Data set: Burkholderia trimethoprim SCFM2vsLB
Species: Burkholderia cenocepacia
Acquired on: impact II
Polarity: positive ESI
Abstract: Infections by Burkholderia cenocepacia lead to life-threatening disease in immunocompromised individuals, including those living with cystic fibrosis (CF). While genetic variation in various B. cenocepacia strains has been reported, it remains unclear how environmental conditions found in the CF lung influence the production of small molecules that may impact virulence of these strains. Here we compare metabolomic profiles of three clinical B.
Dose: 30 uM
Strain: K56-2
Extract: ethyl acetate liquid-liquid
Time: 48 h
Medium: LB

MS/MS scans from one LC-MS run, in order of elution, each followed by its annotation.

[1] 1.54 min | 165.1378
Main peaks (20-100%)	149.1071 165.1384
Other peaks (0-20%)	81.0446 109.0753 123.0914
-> Ion C10H17N2+, likely [M+H]+ of C10H16N2; structure open. Confidence 0.91.
Candidates for C10H16N2 [M+H]+, with the chance of each: CC(C)c1cnc2n1CCCC2 0.07; 3-propan-2-yl-4,5,6,7-tetrahydro-1H-indazole, CC(C)c1n[nH]c2c1CCCC2 0.05; 2,5-Diisopropyl-pyrazine, CC(C)c1cnc(C(C)C)cn1 0.03; not listed 0.85

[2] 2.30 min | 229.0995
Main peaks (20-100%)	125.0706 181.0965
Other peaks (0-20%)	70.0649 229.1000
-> Peaks explained: 181.0965 C9H13N2O2+, 125.0706 C6H9N2O+, 70.0649 C4H8N+. Ion C10H17N2O2S+, likely [M+H]+ of C10H16N2O2S; structure open. Confidence 0.98.
Candidates for C10H16N2O2S [M+H]+, with the chance of each: cyclo(methionylpropyl), CSCCC1NC(=O)C2CCCN2C1=O 0.36; not listed 0.64

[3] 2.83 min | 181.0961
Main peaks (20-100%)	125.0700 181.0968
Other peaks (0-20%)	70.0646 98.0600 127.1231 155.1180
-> Fragments: 125.0700 C6H9N2O+, 98.0600 C5H8NO+, 70.0646 C4H8N+. Composition C9H13N2O2+; not identified further. Confidence 0.97.

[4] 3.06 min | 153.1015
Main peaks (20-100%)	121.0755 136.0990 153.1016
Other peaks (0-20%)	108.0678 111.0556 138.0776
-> Assigned ions: 121.0755 C7H9N2+, 111.0556 C5H7N2O+. Ion C8H13N2O+, likely [M+H]+ of C8H12N2O; structure open. Confidence 0.93.
Candidates for C8H12N2O [M+H]+, with the chance of each: 4-(hydroxylamino)-N,N-dimethylaniline, CN(C)c1ccc(NO)cc1 0.21; 3-ethyl-2,5-dimethyl-1-oxidopyrazin-1-ium, CCc1nc(C)c[n+]([O-])c1C 0.09; not listed 0.70

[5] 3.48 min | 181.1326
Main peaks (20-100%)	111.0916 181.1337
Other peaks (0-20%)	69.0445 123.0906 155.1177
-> Ion C10H17N2O+, likely [M+H]+ of C10H16N2O; structure open. Likely class: Azoles. Confidence 0.92.
